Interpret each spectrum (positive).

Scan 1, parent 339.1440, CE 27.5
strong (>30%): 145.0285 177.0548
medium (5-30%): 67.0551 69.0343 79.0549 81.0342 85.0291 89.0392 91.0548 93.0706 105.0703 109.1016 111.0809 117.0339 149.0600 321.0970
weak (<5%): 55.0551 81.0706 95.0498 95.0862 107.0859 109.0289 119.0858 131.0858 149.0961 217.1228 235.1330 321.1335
Ion C17H23O7+; neutral C17H22O7, RDBE 7; structure open.
Fragment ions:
- 235.1330 = C14H19O3+
- 177.0548 = C10H9O3+
- 149.0600 = C9H9O2+
- 145.0285 = C9H5O2+
- 117.0339 = C8H5O+
- 111.0809 = C7H11O+
- 109.1016 = C8H13+
- 105.0703 = C8H9+
- 93.0706 = C7H9+
- 91.0548 = C7H7+
- 89.0392 = C7H5+
- 85.0291 = C4H5O2+
- 81.0706 = C6H9+
- 81.0342 = C5H5O+
- 79.0549 = C6H7+
- 69.0343 = C4H5O+
- 67.0551 = C5H7+

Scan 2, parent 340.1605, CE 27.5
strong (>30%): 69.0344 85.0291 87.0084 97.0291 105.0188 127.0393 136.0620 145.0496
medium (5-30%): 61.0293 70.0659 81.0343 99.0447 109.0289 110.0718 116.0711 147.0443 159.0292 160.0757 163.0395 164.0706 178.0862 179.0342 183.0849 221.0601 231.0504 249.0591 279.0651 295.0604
Likely formula C13H22O9 ([M+NH4]+, ion C13H26NO9+). (p = 0.94).
Fragment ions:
- 179.0342 = C9H7O4+
- 178.0862 = C10H12NO2+
- 164.0706 = C9H10NO2+
- 163.0395 = C9H7O3+
- 160.0757 = C10H10NO+
- 159.0292 = C6H7O5+
- 147.0443 = C9H7O2+
- 145.0496 = C6H9O4+
- 127.0393 = C6H7O3+
- 109.0289 = C6H5O2+
- 105.0188 = C3H5O4+
- 99.0447 = C5H7O2+
- 97.0291 = C5H5O2+
- 87.0084 = C3H3O3+
- 85.0291 = C4H5O2+
- 81.0343 = C5H5O+
- 69.0344 = C4H5O+
- 61.0293 = C2H5O2+
Chance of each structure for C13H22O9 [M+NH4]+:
- CCCCOC1OC(COC(=O)CC(=O)O)C(O)C(O)C1O (in silico) (11%)
- CC(C)COC1OC(COC(=O)CC(=O)O)C(O)C(O)C1O (in silico) (3%)
- other (86%)

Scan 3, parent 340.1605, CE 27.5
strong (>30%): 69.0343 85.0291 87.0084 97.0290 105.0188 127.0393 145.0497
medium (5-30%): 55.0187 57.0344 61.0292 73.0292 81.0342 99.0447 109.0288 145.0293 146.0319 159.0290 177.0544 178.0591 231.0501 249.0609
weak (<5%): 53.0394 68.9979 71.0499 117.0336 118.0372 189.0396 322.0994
Likely formula C13H22O9 ([M+NH4]+, ion C13H26NO9+). (p = 0.99).
Fragment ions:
- 177.0544 = C10H9O3+
- 159.0290 = C6H7O5+
- 145.0497 = C6H9O4+
- 145.0293 = C9H5O2+
- 127.0393 = C6H7O3+
- 109.0288 = C6H5O2+
- 105.0188 = C3H5O4+
- 99.0447 = C5H7O2+
- 97.0290 = C5H5O2+
- 87.0084 = C3H3O3+
- 85.0291 = C4H5O2+
- 81.0342 = C5H5O+
- 73.0292 = C3H5O2+
- 71.0499 = C4H7O+
- 69.0343 = C4H5O+
- 61.0292 = C2H5O2+
- 57.0344 = C3H5O+
- 55.0187 = C3H3O+
- 53.0394 = C4H5+
Chance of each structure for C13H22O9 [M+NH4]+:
- CCCCOC1OC(COC(=O)CC(=O)O)C(O)C(O)C1O (in silico) (11%)
- CC(C)COC1OC(COC(=O)CC(=O)O)C(O)C(O)C1O (in silico) (3%)
- other (86%)

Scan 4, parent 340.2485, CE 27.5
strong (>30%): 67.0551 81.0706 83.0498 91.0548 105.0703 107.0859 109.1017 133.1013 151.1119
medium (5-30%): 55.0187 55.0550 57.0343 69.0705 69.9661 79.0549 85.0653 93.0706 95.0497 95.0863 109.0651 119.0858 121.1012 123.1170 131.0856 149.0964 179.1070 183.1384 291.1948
Likely formula C19H30O4 ([M+NH4]+, ion C19H34NO4+). (p = 0.96).
Fragment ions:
- 183.1384 = C11H19O2+
- 179.1070 = C11H15O2+
- 151.1119 = C10H15O+
- 149.0964 = C10H13O+
- 133.1013 = C10H13+
- 131.0856 = C10H11+
- 123.1170 = C9H15+
- 121.1012 = C9H13+
- 119.0858 = C9H11+
- 109.1017 = C8H13+
- 109.0651 = C7H9O+
- 107.0859 = C8H11+
- 105.0703 = C8H9+
- 95.0863 = C7H11+
- 95.0497 = C6H7O+
- 93.0706 = C7H9+
- 91.0548 = C7H7+
- 85.0653 = C5H9O+
- 83.0498 = C5H7O+
- 81.0706 = C6H9+
- 79.0549 = C6H7+
- 69.0705 = C5H9+
- 67.0551 = C5H7+
- 57.0343 = C3H5O+
- 55.0550 = C4H7+
- 55.0187 = C3H3O+

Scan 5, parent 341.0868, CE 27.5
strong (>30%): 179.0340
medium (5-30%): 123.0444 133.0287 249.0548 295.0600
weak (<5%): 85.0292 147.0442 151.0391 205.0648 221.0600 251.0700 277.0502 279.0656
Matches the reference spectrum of Esculin. Formula C15H16O9, ion [M+H]+, structure O=c1ccc2cc(OC3OC(CO)C(O)C(O)C3O)c(O)cc2o1. Ambiguous: Cichoriin (O=c1ccc2cc(O)c(OC3OC(CO)C(O)C(O)C3O)cc2o1) fits too.
Fragment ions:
- 179.0340 = C9H7O4+
- 151.0391 = C8H7O3+
- 133.0287 = C8H5O2+
- 123.0444 = C7H7O2+
- 85.0292 = C4H5O2+

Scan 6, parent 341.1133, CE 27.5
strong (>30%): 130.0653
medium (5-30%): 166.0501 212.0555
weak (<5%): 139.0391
Likely formula C18H16N2O5 ([M+H]+, ion C18H17N2O5+). (p = 0.92).
Fragment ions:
- 212.0555 = C9H10NO5+
- 166.0501 = C8H8NO3+
- 139.0391 = C7H7O3+
- 130.0653 = C9H8N+

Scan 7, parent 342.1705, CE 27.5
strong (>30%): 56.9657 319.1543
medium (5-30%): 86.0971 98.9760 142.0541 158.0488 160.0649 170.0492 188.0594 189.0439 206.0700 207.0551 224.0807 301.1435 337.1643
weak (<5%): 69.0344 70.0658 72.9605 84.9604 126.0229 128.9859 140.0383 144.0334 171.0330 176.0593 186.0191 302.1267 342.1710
No annotation.

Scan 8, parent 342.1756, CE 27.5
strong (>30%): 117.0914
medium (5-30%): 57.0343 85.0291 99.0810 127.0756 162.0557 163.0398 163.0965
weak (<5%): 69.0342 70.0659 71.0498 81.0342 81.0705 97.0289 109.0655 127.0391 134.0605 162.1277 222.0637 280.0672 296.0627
Likely formula C13H24O9 ([M+NH4]+, ion C13H28NO9+). (p = 0.97).
Fragment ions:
- 163.0965 = C7H15O4+
- 163.0398 = C9H7O3+
- 162.0557 = C9H8NO2+
- 127.0756 = C7H11O2+
- 127.0391 = C6H7O3+
- 117.0914 = C6H13O2+
- 99.0810 = C6H11O+
- 85.0291 = C4H5O2+
- 81.0705 = C6H9+
- 57.0343 = C3H5O+

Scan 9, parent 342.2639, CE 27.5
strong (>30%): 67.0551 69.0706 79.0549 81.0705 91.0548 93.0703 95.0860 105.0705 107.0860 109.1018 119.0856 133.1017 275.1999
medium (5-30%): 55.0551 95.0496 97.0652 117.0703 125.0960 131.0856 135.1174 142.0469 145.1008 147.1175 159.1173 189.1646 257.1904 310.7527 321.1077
Likely formula C19H32O4 ([M+NH4]+, ion C19H36NO4+). (p = 0.96).
Fragment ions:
- 257.1904 = C18H25O+ (CH11NO3 lost)
- 159.1173 = C12H15+
- 147.1175 = C11H15+
- 145.1008 = C11H13+
- 135.1174 = C10H15+
- 133.1017 = C10H13+
- 131.0856 = C10H11+
- 125.0960 = C8H13O+
- 119.0856 = C9H11+
- 117.0703 = C9H9+
- 109.1018 = C8H13+
- 107.0860 = C8H11+
- 105.0705 = C8H9+
- 97.0652 = C6H9O+
- 95.0860 = C7H11+
- 95.0496 = C6H7O+
- 93.0703 = C7H9+
- 91.0548 = C7H7+
- 81.0705 = C6H9+
- 79.0549 = C6H7+
- 69.0706 = C5H9+
- 67.0551 = C5H7+
- 55.0551 = C4H7+

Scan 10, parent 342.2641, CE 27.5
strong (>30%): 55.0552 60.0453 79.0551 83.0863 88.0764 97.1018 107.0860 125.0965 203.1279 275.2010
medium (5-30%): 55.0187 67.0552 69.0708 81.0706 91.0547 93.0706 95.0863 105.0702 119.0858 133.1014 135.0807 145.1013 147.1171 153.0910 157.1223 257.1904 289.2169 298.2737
Composition C19H36NO4+; not identified further. (p = 0.98).
Fragment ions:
- 289.2169 = C19H29O2+ (2 H2O + NH3 lost)
- 275.2010 = C18H27O2+ (CH9NO2 lost)
- 257.1904 = C18H25O+ (CH11NO3 lost)
- 203.1279 = C10H19O4+
- 157.1223 = C9H17O2+
- 153.0910 = C9H13O2+
- 147.1171 = C11H15+
- 145.1013 = C11H13+
- 135.0807 = C9H11O+
- 133.1014 = C10H13+
- 125.0965 = C8H13O+
- 119.0858 = C9H11+
- 107.0860 = C8H11+
- 105.0702 = C8H9+
- 97.1018 = C7H13+
- 95.0863 = C7H11+
- 93.0706 = C7H9+
- 91.0547 = C7H7+
- 83.0863 = C6H11+
- 81.0706 = C6H9+
- 79.0551 = C6H7+
- 69.0708 = C5H9+
- 67.0552 = C5H7+
- 55.0552 = C4H7+
- 55.0187 = C3H3O+

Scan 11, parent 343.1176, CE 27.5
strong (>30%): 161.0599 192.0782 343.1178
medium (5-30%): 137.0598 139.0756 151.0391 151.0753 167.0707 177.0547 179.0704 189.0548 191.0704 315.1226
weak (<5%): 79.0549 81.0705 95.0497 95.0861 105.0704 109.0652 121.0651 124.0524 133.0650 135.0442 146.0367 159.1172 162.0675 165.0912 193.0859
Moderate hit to Mundoserone, COc1ccc2c(c1)OC1COc3cc(OC)c(OC)cc3C1C2=O; C19H18O6 as [M+H]+. The formula is firmer than the structure.
Fragment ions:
- 343.1178 = precursor
- 315.1226 = C18H19O5+ (CO lost)
- 192.0782 = C11H12O3+•
- 191.0704 = C11H11O3+
- 189.0548 = C11H9O3+
- 179.0704 = C10H11O3+
- 177.0547 = C10H9O3+
- 167.0707 = C9H11O3+
- 161.0599 = C10H9O2+
- 151.0391 = C8H7O3+
- 139.0756 = C8H11O2+
- 137.0598 = C8H9O2+
- 135.0442 = C8H7O2+

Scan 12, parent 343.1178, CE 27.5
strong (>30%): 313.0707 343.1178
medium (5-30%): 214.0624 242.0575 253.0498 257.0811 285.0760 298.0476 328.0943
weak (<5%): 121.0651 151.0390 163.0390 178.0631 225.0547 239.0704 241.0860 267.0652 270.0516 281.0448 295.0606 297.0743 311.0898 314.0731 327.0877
Likely formula C19H18O6 ([M+H]+, ion C19H19O6+). (p = 1.00).
Fragment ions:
- 343.1178 = precursor
- 328.0943 = C18H16O6+•
- 313.0707 = C17H13O6+ (C2H6 lost)
- 295.0606 = C17H11O5+ (C2H8O lost)
- 285.0760 = C16H13O5+ (C3H6O lost)
- 267.0652 = C16H11O4+ (C3H8O2 lost)
- 257.0811 = C15H13O4+ (C4H6O2 lost)
- 253.0498 = C15H9O4+ (C4H10O2 lost)
- 151.0390 = C8H7O3+

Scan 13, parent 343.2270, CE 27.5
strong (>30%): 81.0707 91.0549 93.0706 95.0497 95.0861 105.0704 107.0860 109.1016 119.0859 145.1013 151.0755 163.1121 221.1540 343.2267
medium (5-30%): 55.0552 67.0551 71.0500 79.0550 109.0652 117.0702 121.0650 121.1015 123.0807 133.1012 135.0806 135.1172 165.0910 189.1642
Composition C22H31O3+; not identified further. (p = 1.00).
Fragment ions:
- 343.2267 = precursor
- 221.1540 = C14H21O2+
- 189.1642 = C14H21+
- 165.0910 = C10H13O2+
- 163.1121 = C11H15O+
- 151.0755 = C9H11O2+
- 145.1013 = C11H13+
- 135.1172 = C10H15+
- 135.0806 = C9H11O+
- 133.1012 = C10H13+
- 123.0807 = C8H11O+
- 121.1015 = C9H13+
- 121.0650 = C8H9O+
- 119.0859 = C9H11+
- 117.0702 = C9H9+
- 109.1016 = C8H13+
- 109.0652 = C7H9O+
- 107.0860 = C8H11+
- 105.0704 = C8H9+
- 95.0861 = C7H11+
- 95.0497 = C6H7O+
- 93.0706 = C7H9+
- 91.0549 = C7H7+
- 81.0707 = C6H9+
- 79.0550 = C6H7+
- 71.0500 = C4H7O+
- 67.0551 = C5H7+
- 55.0552 = C4H7+

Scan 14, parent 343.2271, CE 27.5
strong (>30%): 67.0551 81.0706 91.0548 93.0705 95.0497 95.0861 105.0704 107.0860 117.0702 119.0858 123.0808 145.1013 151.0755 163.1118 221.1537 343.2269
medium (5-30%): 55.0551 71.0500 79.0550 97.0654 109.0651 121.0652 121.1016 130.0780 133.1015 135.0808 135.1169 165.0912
Composition C22H31O3+; not identified further. (p = 1.00).
Fragment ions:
- 343.2269 = precursor
- 221.1537 = C14H21O2+
- 165.0912 = C10H13O2+
- 163.1118 = C11H15O+
- 151.0755 = C9H11O2+
- 145.1013 = C11H13+
- 135.1169 = C10H15+
- 135.0808 = C9H11O+
- 133.1015 = C10H13+
- 130.0780 = C10H10+•
- 123.0808 = C8H11O+
- 121.1016 = C9H13+
- 121.0652 = C8H9O+
- 119.0858 = C9H11+
- 117.0702 = C9H9+
- 109.0651 = C7H9O+
- 107.0860 = C8H11+
- 105.0704 = C8H9+
- 97.0654 = C6H9O+
- 95.0861 = C7H11+
- 95.0497 = C6H7O+
- 93.0705 = C7H9+
- 91.0548 = C7H7+
- 81.0706 = C6H9+
- 79.0550 = C6H7+
- 71.0500 = C4H7O+
- 67.0551 = C5H7+
- 55.0551 = C4H7+

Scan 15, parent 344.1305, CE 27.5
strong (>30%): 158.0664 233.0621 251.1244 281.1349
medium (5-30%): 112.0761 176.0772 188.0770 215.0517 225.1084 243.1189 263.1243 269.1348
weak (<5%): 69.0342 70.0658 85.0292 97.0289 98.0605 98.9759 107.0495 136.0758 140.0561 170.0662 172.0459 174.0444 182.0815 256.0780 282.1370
No annotation.

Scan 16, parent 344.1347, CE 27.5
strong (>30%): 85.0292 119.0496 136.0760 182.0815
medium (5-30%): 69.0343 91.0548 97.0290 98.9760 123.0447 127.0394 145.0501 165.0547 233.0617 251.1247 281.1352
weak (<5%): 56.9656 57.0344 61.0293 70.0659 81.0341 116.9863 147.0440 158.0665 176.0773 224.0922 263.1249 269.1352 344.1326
Likely formula C15H21NO8 ([M+H]+, ion C15H22NO8+). (p = 0.97).
Fragment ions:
- 344.1326 = precursor
- 224.0922 = C11H14NO4+
- 182.0815 = C9H12NO3+
- 165.0547 = C9H9O3+
- 145.0501 = C6H9O4+
- 136.0760 = C8H10NO+
- 127.0394 = C6H7O3+
- 123.0447 = C7H7O2+
- 119.0496 = C8H7O+
- 97.0290 = C5H5O2+
- 91.0548 = C7H7+
- 85.0292 = C4H5O2+
- 81.0341 = C5H5O+
- 70.0659 = C4H8N+
- 69.0343 = C4H5O+
- 61.0293 = C2H5O2+
Chance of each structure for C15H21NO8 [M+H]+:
- beta-Glucopyranosyl-O-tyrosine, NC(Cc1ccc(OC2OC(CO)C(O)C(O)C2O)cc1)C(=O)O (27%)
- O=C(O)C(Cc1ccc(O)cc1)NC1OC(CO)C(O)C(O)C1O (24%)
- other (49%)

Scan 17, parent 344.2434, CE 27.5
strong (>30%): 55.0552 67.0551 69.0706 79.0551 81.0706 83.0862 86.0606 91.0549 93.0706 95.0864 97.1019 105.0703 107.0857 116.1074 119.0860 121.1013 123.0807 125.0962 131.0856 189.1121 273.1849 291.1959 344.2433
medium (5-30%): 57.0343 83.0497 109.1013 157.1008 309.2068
Composition C18H34NO5+; not identified further. (p = 1.00).
Fragment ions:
- 344.2433 = precursor
- 309.2068 = C18H29O4+ (H2O + NH3 lost)
- 291.1959 = C18H27O3+ (2 H2O + NH3 lost)
- 273.1849 = C18H25O2+ (H9NO3 lost)
- 189.1121 = C9H17O4+
- 157.1008 = C12H13+
- 131.0856 = C10H11+
- 125.0962 = C8H13O+
- 123.0807 = C8H11O+
- 121.1013 = C9H13+
- 119.0860 = C9H11+
- 109.1013 = C8H13+
- 107.0857 = C8H11+
- 105.0703 = C8H9+
- 97.1019 = C7H13+
- 95.0864 = C7H11+
- 93.0706 = C7H9+
- 91.0549 = C7H7+
- 83.0862 = C6H11+
- 83.0497 = C5H7O+
- 81.0706 = C6H9+
- 79.0551 = C6H7+
- 69.0706 = C5H9+
- 67.0551 = C5H7+
- 57.0343 = C3H5O+
- 55.0552 = C4H7+

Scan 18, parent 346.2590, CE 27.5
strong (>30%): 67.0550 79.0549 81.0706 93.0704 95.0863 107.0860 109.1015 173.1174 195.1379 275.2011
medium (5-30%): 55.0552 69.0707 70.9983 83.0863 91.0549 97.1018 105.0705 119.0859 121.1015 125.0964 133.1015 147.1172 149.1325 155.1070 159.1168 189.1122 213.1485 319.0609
Likely formula C18H32O5 ([M+NH4]+, ion C18H36NO5+). (p = 0.96).
Fragment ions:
- 275.2011 = C18H27O2+ (H9NO3 lost)
- 213.1485 = C12H21O3+
- 189.1122 = C9H17O4+
- 173.1174 = C9H17O3+
- 159.1168 = C12H15+
- 155.1070 = C9H15O2+
- 149.1325 = C11H17+
- 147.1172 = C11H15+
- 133.1015 = C10H13+
- 125.0964 = C8H13O+
- 121.1015 = C9H13+
- 119.0859 = C9H11+
- 109.1015 = C8H13+
- 107.0860 = C8H11+
- 105.0705 = C8H9+
- 97.1018 = C7H13+
- 95.0863 = C7H11+
- 93.0704 = C7H9+
- 91.0549 = C7H7+
- 83.0863 = C6H11+
- 81.0706 = C6H9+
- 79.0549 = C6H7+
- 69.0707 = C5H9+
- 67.0550 = C5H7+
- 55.0552 = C4H7+

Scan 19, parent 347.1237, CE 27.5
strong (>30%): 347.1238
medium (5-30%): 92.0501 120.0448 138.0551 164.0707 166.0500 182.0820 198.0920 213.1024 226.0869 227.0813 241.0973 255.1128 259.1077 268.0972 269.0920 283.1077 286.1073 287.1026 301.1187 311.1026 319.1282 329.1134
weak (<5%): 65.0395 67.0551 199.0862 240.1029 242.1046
Likely formula C17H18N2O6 ([M+H]+, ion C17H19N2O6+). (p = 0.80).
Fragment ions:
- 347.1238 = precursor
- 329.1134 = C17H17N2O5+ (H2O lost)
- 311.1026 = C17H15N2O4+ (2 H2O lost)
- 301.1187 = C16H17N2O4+ (CH2O2 lost)
- 287.1026 = C15H15N2O4+ (C2H4O2 lost)
- 286.1073 = C16H16NO4+ (CH3NO2 lost)
- 283.1077 = C16H15N2O3+ (CH2O2 + H2O lost)
- 269.0920 = C15H13N2O3+ (C2H6O3 lost)
- 268.0972 = C16H14NO3+ (CH5NO3 lost)
- 259.1077 = C14H15N2O3+ (C3H4O3 lost)
- 255.1128 = C15H15N2O2+ (C2H4O4 lost)
- 241.0973 = C14H13N2O2+
- 240.1029 = C15H14NO2+
- 227.0813 = C13H11N2O2+
- 226.0869 = C14H12NO2+
- 213.1024 = C13H13N2O+
- 199.0862 = C12H11N2O+
- 198.0920 = C13H12NO+
- 182.0820 = C9H12NO3+
- 166.0500 = C8H8NO3+
- 164.0707 = C9H10NO2+
- 138.0551 = C7H8NO2+
- 120.0448 = C7H6NO+
- 92.0501 = C6H6N+
- 67.0551 = C5H7+
- 65.0395 = C5H5+

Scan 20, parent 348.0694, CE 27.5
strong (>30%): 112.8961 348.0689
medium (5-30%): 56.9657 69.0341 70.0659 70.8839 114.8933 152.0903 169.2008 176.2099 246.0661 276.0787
Not annotated.

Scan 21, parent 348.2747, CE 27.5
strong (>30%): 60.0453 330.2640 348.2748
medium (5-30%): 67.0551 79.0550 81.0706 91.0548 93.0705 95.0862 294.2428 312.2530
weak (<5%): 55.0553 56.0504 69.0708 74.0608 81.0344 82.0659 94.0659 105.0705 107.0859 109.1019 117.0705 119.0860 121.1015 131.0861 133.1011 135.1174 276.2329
Likely formula C18H37NO5 ([M+H]+, ion C18H38NO5+). (p = 0.99).
Fragment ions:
- 348.2748 = precursor
- 330.2640 = C18H36NO4+ (H2O lost)
- 294.2428 = C18H32NO2+ (3 H2O lost)
- 276.2329 = C18H30NO+ (H8O4 lost)
- 121.1015 = C9H13+
- 107.0859 = C8H11+
- 105.0705 = C8H9+
- 95.0862 = C7H11+
- 93.0705 = C7H9+
- 91.0548 = C7H7+
- 81.0706 = C6H9+
- 79.0550 = C6H7+
- 67.0551 = C5H7+
- 60.0453 = C2H6NO+

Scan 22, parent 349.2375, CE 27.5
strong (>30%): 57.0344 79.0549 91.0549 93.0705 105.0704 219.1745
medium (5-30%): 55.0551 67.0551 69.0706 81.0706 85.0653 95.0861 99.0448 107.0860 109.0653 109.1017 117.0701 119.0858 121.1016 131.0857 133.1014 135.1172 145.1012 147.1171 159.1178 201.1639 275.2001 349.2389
Composition C21H33O4+; not identified further. (p = 0.98).
Fragment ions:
- 349.2389 = precursor
- 219.1745 = C15H23O+
- 201.1639 = C15H21+
- 159.1178 = C12H15+
- 147.1171 = C11H15+
- 145.1012 = C11H13+
- 135.1172 = C10H15+
- 133.1014 = C10H13+
- 131.0857 = C10H11+
- 121.1016 = C9H13+
- 119.0858 = C9H11+
- 117.0701 = C9H9+
- 109.1017 = C8H13+
- 109.0653 = C7H9O+
- 107.0860 = C8H11+
- 105.0704 = C8H9+
- 99.0448 = C5H7O2+
- 95.0861 = C7H11+
- 93.0705 = C7H9+
- 91.0549 = C7H7+
- 85.0653 = C5H9O+
- 81.0706 = C6H9+
- 79.0549 = C6H7+
- 69.0706 = C5H9+
- 67.0551 = C5H7+
- 57.0344 = C3H5O+
- 55.0551 = C4H7+

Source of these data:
Source given for the study: Perilla frutescens
Mass spectrometer: Q Exactive
Project: Reference metabolome of Perilla frutescens, several tissues, redundant spectra removed
